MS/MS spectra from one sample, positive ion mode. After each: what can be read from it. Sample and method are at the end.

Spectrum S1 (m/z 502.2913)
ion at 236.1281, 100 = C13H18NO3+
ion at 502.2917, 75 = precursor
ion at 72.0815, 33 = C4H10N+
ion at 235.1442, 17 = C13H19N2O2+
ion at 306.2180, 17 = C17H28N3O2+
ion at 485.2657, 15 = C27H37N2O6+ (NH3 lost)
ion at 307.2017, 14 = C17H27N2O3+
ion at 324.2285, 14 = C17H30N3O3+
ion at 250.1439, 11 = C14H20NO3+
ion at 86.0970, 8 = C5H12N+
ion at 253.1549, 8 = C13H21N2O3+
ion at 137.0597, 6 = C8H9O2+
ion at 70.0659, 5 = C4H8N+
Ion C27H40N3O6+, likely [M+H]+ of C27H39N3O6; structure open. Likely class: Phenols. Estimated probability 0.94. Retention 9.2 min.
Chance of each structure for C27H39N3O6 [M+H]+: COc1cc(CCC(=O)NCCCCNCCCNC(=O)CCc2ccc(O)c(OC)c2)ccc1O (in silico) 0.16; COc1ccc(CCC(=O)NCCCCNCCCNC(=O)CCc2ccc(OC)c(O)c2)cc1O (in silico) 0.03; something else 0.81

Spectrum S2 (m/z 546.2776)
ion at 143.1180, 100 = C7H15N2O+
ion at 86.0970, 53 = C5H12N+
ion at 171.1129, 46 = C8H15N2O2+
ion at 132.1021, 31 = C6H14NO2+
ion at 102.0554, 22 = C4H8NO2+
ion at 227.0663, 13 = C9H11N2O5+
ion at 245.0770, 9 = C9H13N2O6+
ion at 247.1291, 8 = C10H19N2O5+
ion at 199.0716, 6 = C8H11N2O4+
ion at 84.0450, 6 = C4H6NO+
ion at 70.0659, 6 = C4H8N+
ion at 201.1236, 4 = C9H17N2O3+
Ion formula C23H40N5O10+; adduct and structure open. Estimated probability 1.00. Retention 9.3 min.

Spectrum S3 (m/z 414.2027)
ion at 273.1237, 100 = C15H17N2O3+
ion at 260.0921, 54 = C14H14NO4+
ion at 138.0916, 41 = C8H12NO+
ion at 277.1188, 20 = C14H17N2O4+
ion at 120.0812, 12 = C8H10N+
ion at 168.0658, 11 = C8H10NO3+
ion at 70.0660, 9 = C4H8N+
ion at 124.0761, 9 = C7H10NO+
ion at 242.0815, 8 = C14H12NO3+
ion at 84.0815, 7 = C5H10N+
ion at 72.0816, 6 = C4H10N+
ion at 414.2060, 6 = precursor
ion at 86.0971, 6 = C5H12N+
ion at 116.0710, 4 = C5H10NO2+
ion at 255.1134, 4 = C15H15N2O2+
C22H28N3O5+ fits the precursor and fragments; [M+H]+ of C22H27N3O5. Structure not assigned. Retention 9.1 min.

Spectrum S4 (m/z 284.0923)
ion at 89.0602, 100
ion at 284.0916, 40 = precursor
ion at 133.0860, 36
ion at 90.0634, 11
ion at 238.0861, 10 = C15H12NO2+ (CH2O2 lost)
ion at 134.0892, 7
ion at 220.0719, 6
ion at 177.1123, 4
Level 4: C16H13NO4 | [M+H]+. Retention 9.2 min.

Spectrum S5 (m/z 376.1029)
ion at 358.0924, 100 = C18H16NO7+ (H2O lost)
ion at 296.0922, 70 = C17H14NO4+ (CH4O4 lost)
ion at 340.0820, 65 = C18H14NO6+ (2 H2O lost)
ion at 219.0654, 61 = C12H11O4+
ion at 312.0870, 55 = C17H14NO5+ (CH2O2 + H2O lost)
ion at 314.1027, 47 = C17H16NO5+ (CH2O3 lost)
ion at 330.0975, 41 = C17H16NO6+ (CH2O2 lost)
ion at 376.1032, 34 = precursor
ion at 284.0921, 30 = C16H14NO4+ (C2H4O4 lost)
ion at 70.0659, 28 = C4H8N+
ion at 217.1355, 18
ion at 268.0972, 17 = C16H14NO3+
ion at 294.0766, 16 = C17H12NO4+ (CH6O4 lost)
ion at 239.0706, 16 = C15H11O3+
ion at 254.0815, 15 = C15H12NO3+
ion at 201.0549, 13 = C12H9O3+
ion at 86.0971, 13
ion at 302.1027, 13 = C16H16NO5+ (C2H2O3 lost)
Ion formula C18H18NO8+; adduct and structure open. Estimated probability 0.99. Retention 9.3 min.

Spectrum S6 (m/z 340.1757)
ion at 209.0810, 100 = C11H13O4+
ion at 191.0705, 69 = C11H11O3+
ion at 165.0548, 24 = C9H9O3+
ion at 163.0755, 19 = C10H11O2+
ion at 167.0705, 7 = C9H11O3+
ion at 84.0814, 5 = C5H10N+
ion at 149.0599, 4 = C9H9O2+
Ion formula C17H26NO6+; adduct and structure open. Estimated probability 0.94. Retention 8.9 min.

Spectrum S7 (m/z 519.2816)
ion at 116.0710, 100 = C5H10NO2+
ion at 211.1445, 95 = C11H19N2O2+
ion at 120.0812, 87 = C8H10N+
ion at 239.1394, 66 = C12H19N2O3+
ion at 263.1395, 62 = C14H19N2O3+
ion at 229.1550, 41 = C11H21N2O3+
ion at 86.0971, 30 = C5H12N+
ion at 70.0660, 28 = C4H8N+
ion at 257.1502, 19 = C12H21N2O4+
ion at 84.0815, 11 = C5H10N+
ion at 72.0816, 9 = C4H10N+
ion at 406.2093, 9
ion at 183.1495, 6 = C10H19N2O+
ion at 269.0598, 5
ion at 98.0606, 5 = C5H8NO+
ion at 110.0719, 5 = C5H8N3+
ion at 421.3080, 5
ion at 130.0866, 5 = C6H12NO2+
Ion C26H39N4O7+, likely [M+H]+ of C26H38N4O7; structure open. Estimated probability 0.95. Retention 9.3 min.

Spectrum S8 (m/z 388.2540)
ion at 89.0601, 100 = C4H9O2+
ion at 133.0859, 66 = C6H13O3+
ion at 162.0548, 42 = C9H8NO2+
ion at 177.1121, 15 = C8H17O4+
ion at 191.0339, 9
ion at 165.0546, 8 = C9H9O3+
ion at 209.0446, 5
ion at 352.0816, 5
Ion formula C16H38NO9+; adduct and structure open. Estimated probability 0.99. Retention 9.4 min.

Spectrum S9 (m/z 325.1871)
ion at 84.0814, 100 = C5H10N+
ion at 195.0656, 85 = C10H11O4+
ion at 325.1852, 31 = precursor
ion at 307.1770, 29 = C15H23N4O3+ (H2O lost)
ion at 289.1665, 27 = C15H21N4O2+ (2 H2O lost)
ion at 132.1022, 24 = C6H14NO2+
ion at 262.1555, 21 = C14H20N3O2+ (CH5NO2 lost)
ion at 86.0971, 18 = C5H12N+
ion at 165.0550, 11 = C9H9O3+
ion at 70.0660, 11 = C4H8N+
ion at 209.0810, 10 = C11H13O4+
ion at 308.1602, 10 = C15H22N3O4+ (NH3 lost)
ion at 116.0711, 9 = C5H10NO2+
ion at 139.0505, 8 = C6H7N2O2+
ion at 236.0379, 8
ion at 197.0926, 7 = C9H13N2O3+
ion at 196.1088, 6 = C9H14N3O2+
ion at 110.0718, 5 = C5H8N3+
Ion C15H25N4O4+, likely [M+H]+ of C15H24N4O4; structure open. Estimated probability 0.89. Retention 9.1 min.
Chance of each structure for C15H24N4O4 [M+H]+: CC(C)Cc1cc(C(=O)NC(CCCCN)C(=O)O)nc(=O)[nH]1 (in silico) 0.11; something else 0.89

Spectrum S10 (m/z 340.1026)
ion at 209.0809, 100 = C11H13O4+
ion at 191.0704, 42 = C11H11O3+
ion at 165.0548, 15 = C9H9O3+
ion at 163.0755, 9 = C10H11O2+
Formula only (level 4): ion C15H18NO8+; adduct uncertain. Retention 9.3 min.

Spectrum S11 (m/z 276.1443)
ion at 165.0912, 100 = C10H13O2+
ion at 212.1285, 71 = C11H18NO3+ (CH2O2 + H2O lost)
ion at 137.0964, 34 = C9H13O+
ion at 138.0916, 27 = C8H12NO+
ion at 76.0401, 23 = C2H6NO2+
ion at 155.1069, 21 = C9H15O2+
ion at 95.0861, 21 = C7H11+
ion at 72.0816, 21 = C4H10N+
ion at 183.1020, 20 = C10H15O3+ (C2H7NO3 lost)
ion at 258.0515, 19
ion at 84.0815, 18 = C5H10N+
ion at 166.1229, 15 = C10H16NO+
ion at 139.0755, 15 = C8H11O2+
ion at 240.1230, 15 = C12H18NO4+ (2 H2O lost)
ion at 109.1016, 12 = C8H13+
ion at 194.1180, 12 = C11H16NO2+ (CH6O4 lost)
ion at 201.1127, 8 = C10H17O4+ (C2H5NO2 lost)
ion at 231.1131, 7
Ion C12H22NO6+, likely [M+H]+ of C12H21NO6; structure open. Estimated probability 0.98. Retention 9.4 min.

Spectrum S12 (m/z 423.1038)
ion at 377.0985, 100 = C17H17N2O8+ (CH2O2 lost)
ion at 70.0659, 55 = C4H8N+
ion at 84.0815, 45 = C5H10N+
ion at 181.0499, 38 = C9H9O4+
ion at 360.0718, 30 = C17H14NO8+ (CH5NO2 lost)
ion at 228.0505, 29 = C9H10NO6+
ion at 72.0816, 26 = C4H10N+
ion at 86.0971, 26 = C5H12N+
ion at 136.0760, 21 = C8H10NO+
ion at 116.0710, 21 = C5H10NO2+
ion at 166.0614, 19
ion at 139.0393, 18 = C7H7O3+
ion at 110.0718, 17
ion at 130.0866, 16 = C6H12NO2+
ion at 120.0812, 14 = C8H10N+
ion at 151.0631, 14 = C8H9NO2+•
ion at 135.0444, 13 = C8H7O2+
ion at 129.1026, 12 = C6H13N2O+
Precursor ion composition C18H19N2O10+; no structure assigned. Retention 8.8 min.

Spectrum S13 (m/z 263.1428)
ion at 104.0533, 100 = C4H10NS+
ion at 56.0504, 32 = C3H6N+
ion at 86.0971, 12 = C5H12N+
ion at 215.1394, 11 = C10H19N2O3+ (CH4S lost)
ion at 61.0116, 10 = C2H5S+
ion at 132.1022, 8 = C6H14NO2+
ion at 116.0710, 7 = C5H10NO2+
ion at 218.1179, 6
ion at 74.0608, 6 = C3H8NO+
ion at 120.0812, 5 = C8H10N+
ion at 172.1157, 5 = C9H18NS+ (C2H5NO3 lost)
ion at 217.1375, 4 = C10H21N2OS+ (CH2O2 lost)
Ion formula C11H23N2O3S+; adduct and structure open. Estimated probability 1.00. Retention 9.2 min.

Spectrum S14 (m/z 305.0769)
ion at 172.0394, 100 = C10H6NO2+
ion at 305.0772, 100 = precursor
ion at 190.0501, 65 = C10H8NO3+
ion at 118.0502, 29 = C4H8NO3+
ion at 215.0818, 21 = C12H11N2O2+ (C2H2O4 lost)
ion at 199.0503, 16 = C11H7N2O2+
ion at 70.0659, 13 = C4H8N+
ion at 287.0669, 11 = C14H11N2O5+ (H2O lost)
ion at 84.0814, 10
ion at 144.0445, 10 = C9H6NO+
ion at 189.0652, 9
ion at 116.0709, 8
ion at 72.0816, 7
ion at 188.0708, 7 = C11H10NO2+
ion at 241.0610, 5 = C13H9N2O3+ (CH2O2 + H2O lost)
ion at 180.1023, 5
ion at 72.0452, 5 = C3H6NO+
ion at 128.0708, 4
Ion C14H13N2O6+, likely [M+H]+ of C14H12N2O6; structure open. Estimated probability 0.97. Retention 9.4 min.
Chance of each structure for C14H12N2O6 [M+H]+: 2-(2-oxo-1,2-dihydroquinoline-4-carboxamido)succinic acid, O=C(O)CC(NC(=O)c1cc(O)nc2ccccc12)C(=O)O 0.17; something else 0.83

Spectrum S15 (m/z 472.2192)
ion at 70.0658, 100 = C4H8N+
ion at 302.1503, 48 = C16H20N3O3+
ion at 171.0766, 30 = C7H11N2O3+
ion at 143.0816, 15 = C6H11N2O2+
ion at 114.0665, 13 = C4H8N3O+
ion at 205.0975, 13 = C11H13N2O2+
ion at 153.1024, 12 = C8H13N2O+
ion at 86.0970, 10 = C5H12N+
ion at 84.0814, 8 = C5H10N+
ion at 181.0974, 7 = C9H13N2O2+
ion at 188.0709, 6 = C11H10NO2+
ion at 256.1446, 6 = C15H18N3O+
ion at 116.0710, 5 = C5H10NO2+
ion at 72.0815, 5 = C4H10N+
Ion C23H30N5O6+, likely [M+H]+ of C23H29N5O6; structure open. Estimated probability 0.97. Retention 9.4 min.

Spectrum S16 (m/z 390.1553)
ion at 209.0810, 100 = C11H13O4+
ion at 191.0705, 72 = C11H11O3+
ion at 165.0547, 29 = C9H9O3+
ion at 163.0755, 21 = C10H11O2+
ion at 116.0710, 20 = C5H10NO2+
ion at 244.1084, 16
ion at 224.0555, 15 = C10H10NO5+
ion at 247.1112, 11
ion at 84.0814, 9 = C5H10N+
ion at 225.0590, 8
ion at 167.0705, 8 = C9H11O3+
ion at 70.0659, 8 = C4H8N+
ion at 86.0971, 7 = C5H12N+
ion at 164.0344, 7 = C8H6NO3+
ion at 149.0599, 5 = C9H9O2+
ion at 162.0222, 5
Ion C20H24NO7+, likely [M+H]+ of C20H23NO7; structure open. Estimated probability 0.97. Retention 9.2 min.

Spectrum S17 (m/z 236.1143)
ion at 152.0569, 100 = C5H6N5O+ (C5H8O lost)
ion at 236.1146, 30 = precursor
ion at 218.1043, 13 = C10H12N5O+ (H2O lost)
ion at 84.0815, 8 = C5H10N+
Ion C10H14N5O2+, likely [M+H]+ of C10H13N5O2; structure open. Estimated probability 0.98. Retention 9.2 min.

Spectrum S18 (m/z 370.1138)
ion at 162.0551, 100 = C9H8NO2+
ion at 190.0502, 55 = C10H8NO3+
ion at 208.0608, 47 = C10H10NO4+
ion at 85.0291, 16 = C4H5O2+
ion at 84.0815, 10 = C5H10N+
ion at 70.0659, 9 = C4H8N+
ion at 86.0971, 7 = C5H12N+
ion at 110.0717, 6
ion at 116.0710, 6 = C5H10NO2+
ion at 127.0394, 6 = C6H7O3+
ion at 72.0816, 5 = C4H10N+
ion at 204.0659, 5 = C11H10NO3+
ion at 235.0967, 4 = C13H15O4+
ion at 267.1459, 4
ion at 97.0290, 4 = C5H5O2+
ion at 145.0498, 4 = C6H9O4+
ion at 285.0104, 4
ion at 156.0771, 4
Ion C16H20NO9+, likely [M+H]+ of C16H19NO9; structure open. Estimated probability 0.98. Retention 8.9 min.
Chance of each structure for C16H19NO9 [M+H]+: 7-hydroxy-2-oxindole-3-acetic acid beta-glucoside, O=C(O)CC1C(=O)Nc2c(OC3OC(CO)C(O)C(O)C3O)cccc21 0.19; something else 0.81

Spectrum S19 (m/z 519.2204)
ion at 159.0919, 100 = C10H11N2+
ion at 187.0871, 14 = C11H11N2O+
ion at 86.0971, 10 = C5H12N+
ion at 72.0816, 10 = C4H10N+
ion at 70.0660, 10 = C4H8N+
ion at 84.0815, 8 = C5H10N+
ion at 359.1360, 7 = C17H19N4O5+
ion at 130.0655, 7 = C9H8N+
ion at 341.1255, 5
ion at 313.1316, 5 = C16H17N4O3+
ion at 116.0711, 5 = C5H10NO2+
ion at 242.0777, 5 = C9H12N3O5+
Ion C23H31N6O8+, likely [M+H]+ of C23H30N6O8; structure open. Likely class: Polypeptides. Estimated probability 0.98. Retention 9.1 min.

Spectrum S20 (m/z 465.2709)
ion at 207.1132, 100 = C11H15N2O2+
ion at 72.0815, 87 = C4H10N+
ion at 136.0760, 56 = C8H10NO+
ion at 235.1081, 52 = C12H15N2O3+
ion at 70.0659, 32 = C4H8N+
ion at 86.0971, 29 = C5H12N+
ion at 120.0812, 21 = C8H10N+
ion at 84.0814, 19 = C5H10N+
ion at 231.1706, 18 = C11H23N2O3+
ion at 110.0718, 15 = C5H8N3+
ion at 116.0710, 14 = C5H10NO2+
ion at 156.0771, 14 = C6H10N3O2+
ion at 249.1237, 11 = C13H17N2O3+
ion at 132.1022, 9 = C6H14NO2+
ion at 231.1134, 8 = C13H15N2O2+
ion at 118.0867, 7 = C5H12NO2+
ion at 130.0866, 6 = C6H12NO2+
ion at 235.1425, 6
Ion C23H37N4O6+, likely [M+H]+ of C23H36N4O6; structure open. Estimated probability 0.96. Retention 9.2 min.

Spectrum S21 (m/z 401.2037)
ion at 86.0971, 100 = C5H12N+
ion at 229.1550, 97 = C11H21N2O3+
ion at 70.0659, 93 = C4H8N+
ion at 116.0710, 58 = C5H10NO2+
ion at 224.1035, 22 = C10H14N3O3+
ion at 72.0816, 17 = C4H10N+
ion at 84.0815, 15 = C5H10N+
ion at 156.0771, 14 = C6H10N3O2+
ion at 252.0983, 12 = C11H14N3O4+
ion at 169.1339, 12 = C9H17N2O+
ion at 175.1196, 11 = C6H15N4O2+
ion at 173.0563, 10 = C6H9N2O4+
ion at 130.0866, 9 = C6H12NO2+
ion at 347.1246, 9
ion at 110.0718, 9 = C5H8N3+
ion at 147.1131, 8 = C6H15N2O2+
ion at 127.0870, 8 = C6H11N2O+
ion at 258.1425, 7
Ion C17H29N4O7+, likely [M+H]+ of C17H28N4O7; structure open. Estimated probability 0.98. Retention 9.2 min.

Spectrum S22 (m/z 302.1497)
ion at 159.0919, 100 = C10H11N2+
ion at 143.1181, 78 = C7H15N2O+
ion at 86.0971, 60 = C5H12N+
ion at 285.1240, 58 = C16H17N2O3+ (NH3 lost)
ion at 170.0603, 29 = C11H8NO+
ion at 116.0710, 28 = C5H10NO2+
ion at 70.0659, 27 = C4H8N+
ion at 114.0554, 23 = C5H8NO2+
ion at 84.0815, 19 = C5H10N+
ion at 144.0811, 18 = C10H10N+
ion at 132.0811, 17 = C9H10N+
ion at 130.0655, 14 = C9H8N+
ion at 132.1021, 14 = C6H14NO2+
ion at 171.1131, 13 = C8H15N2O2+
ion at 171.0766, 8 = C7H11N2O3+
ion at 130.0865, 8 = C6H12NO2+
ion at 172.0760, 8 = C11H10NO+
ion at 257.1289, 7 = C15H17N2O2+ (CH3NO lost)
Ion formula C16H20N3O3+; adduct and structure open. Likely class: Carboxylic acids and derivatives. Estimated probability 1.00. Retention 9.0 min.

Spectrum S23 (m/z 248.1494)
ion at 100.0762, 100 = C5H10NO+
ion at 118.0867, 22 = C5H12NO2+
ion at 101.0602, 10 = C5H9O2+
ion at 230.1391, 10 = C11H20NO4+ (H2O lost)
ion at 248.1498, 10 = precursor
ion at 212.1286, 8 = C11H18NO3+ (2 H2O lost)
ion at 84.0815, 7
ion at 82.0658, 4
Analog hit: Hopantenic acid | CC(C)(CO)C(O)C(=O)NCCCC(=O)O | [M+H]+ | delta +14.0157 | +CH2. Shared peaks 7, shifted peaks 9. Ion C11H22NO5+, neutral C11H21NO5. Reads as one more CH2 (methylated form or homolog). The link is tentative. Retention 9.3 min.

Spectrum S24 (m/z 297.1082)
ion at 208.0607, 100 = C10H10NO4+ (C3H7NO2 lost)
ion at 178.0362, 28 = C5H8NO6+
ion at 120.0659, 20 = C4H10NO3+
ion at 226.0713, 9 = C10H12NO5+ (C3H5NO lost)
ion at 84.0814, 9 = C5H10N+
ion at 166.0500, 7 = C8H8NO3+
ion at 74.0608, 7 = C3H8NO+
ion at 70.0660, 6 = C4H8N+
ion at 152.0570, 5
ion at 102.0554, 5 = C4H8NO2+
Ion C13H17N2O6+, likely [M+H]+ of C13H16N2O6; structure open. Estimated probability 0.86. Retention 8.8 min.

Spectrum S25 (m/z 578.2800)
ion at 578.2808, 100 = precursor
ion at 481.2279, 34 = C20H34N4NaO8+ (C5H7NO lost)
ion at 173.1287, 20 = C8H17N2O2+
ion at 534.2531, 20 = C23H37N5NaO8+ (C2H4O lost)
ion at 70.0660, 17 = C4H8N+
ion at 338.1689, 13
ion at 84.0814, 12 = C5H10N+
ion at 86.0971, 12 = C5H12N+
ion at 110.0717, 11 = C5H8N3+
ion at 334.1744, 11
ion at 560.2709, 10 = C25H39N5NaO8+ (H2O lost)
ion at 72.0815, 9 = C4H10N+
ion at 437.2015, 9 = C18H30N4NaO7+
ion at 116.0710, 9 = C5H10NO2+
ion at 130.0864, 8 = C6H12NO2+
ion at 213.1238, 8 = C10H17N2O3+
ion at 120.0810, 7 = C8H10N+
ion at 151.0394, 6 = C8H7O3+
Ion C25H41N5NaO9+, likely [M+Na]+ of C25H41N5O9; structure open. Estimated probability 0.93. Retention 9.4 min.

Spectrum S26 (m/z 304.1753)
ion at 118.0503, 100 = C4H8NO3+
ion at 188.0710, 24 = C11H10NO2+
ion at 72.0452, 18 = C3H6NO+
ion at 72.0816, 18 = C4H10N+
ion at 205.0977, 10
Ion formula probably C14H26NO6+. Estimated probability 0.62. Retention 9.4 min.
Chance of each structure for C14H25NO6 [M+H]+: CC(C)(C)OC(=O)CN(CC(=O)O)CC(=O)OC(C)(C)C 0.23; something else 0.77

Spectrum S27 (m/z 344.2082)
ion at 89.0603, 100 = C4H9O2+
ion at 133.0861, 74 = C6H13O3+
ion at 177.1123, 16 = C8H17O4+
ion at 327.2017, 10
ion at 344.2073, 4 = precursor
Ion formula C17H30NO6+; adduct and structure open. Estimated probability 0.98. Retention 9.3 min.

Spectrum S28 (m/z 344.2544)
ion at 86.0970, 100 = C5H12N+
ion at 116.0709, 53 = C5H10NO2+
ion at 70.0659, 26 = C4H8N+
ion at 72.0815, 23 = C4H10N+
ion at 185.1655, 22 = C10H21N2O+
ion at 201.1238, 20 = C9H17N2O3+
ion at 84.0814, 19 = C5H10N+
ion at 213.1601, 14 = C11H21N2O2+
ion at 199.1808, 10 = C11H23N2O+
ion at 165.0912, 6 = C10H13O2+
ion at 245.1863, 6 = C12H25N2O3+ (C5H9NO lost)
ion at 191.0705, 6
ion at 327.2289, 6 = C17H31N2O4+ (NH3 lost)
ion at 199.1444, 5 = C10H19N2O2+
ion at 155.1180, 4 = C8H15N2O+
ion at 110.0717, 4 = C5H8N3+
Ion C17H34N3O4+, likely [M+H]+ of C17H33N3O4; structure open. Estimated probability 0.95. Retention 9.2 min.

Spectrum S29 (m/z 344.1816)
ion at 116.0710, 100 = C5H10NO2+
ion at 86.0971, 45 = C5H12N+
ion at 201.1237, 40 = C9H17N2O3+
ion at 70.0659, 23 = C4H8N+
ion at 185.1654, 17 = C10H21N2O+
ion at 195.0657, 15 = C10H11O4+
ion at 150.0586, 12
ion at 199.1810, 9 = C11H23N2O+
ion at 129.1026, 9 = C6H13N2O+
ion at 72.0816, 8 = C4H10N+
ion at 230.1583, 6
ion at 84.0815, 6 = C5H10N+
Ion C15H26N3O6+, likely [M+H]+ of C15H25N3O6; structure open. Estimated probability 0.99. Retention 9.1 min.
Chance of each structure for C15H25N3O6 [M+H]+: Asp-Ile-Pro, CCC(C)C(NC(=O)C(N)CC(=O)O)C(=O)N1CCCC1C(=O)O 0.11; something else 0.89

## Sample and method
Organism or sample type: Mus musculus
Mass spectrometer: Q-Exactive
Study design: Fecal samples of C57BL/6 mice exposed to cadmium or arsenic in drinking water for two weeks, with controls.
Time: 2 weeks exposure
Strain: C57BL/6
Medium: drinking water
Method: nanoLC Q-Exactive positive DDA
Material: feces
Data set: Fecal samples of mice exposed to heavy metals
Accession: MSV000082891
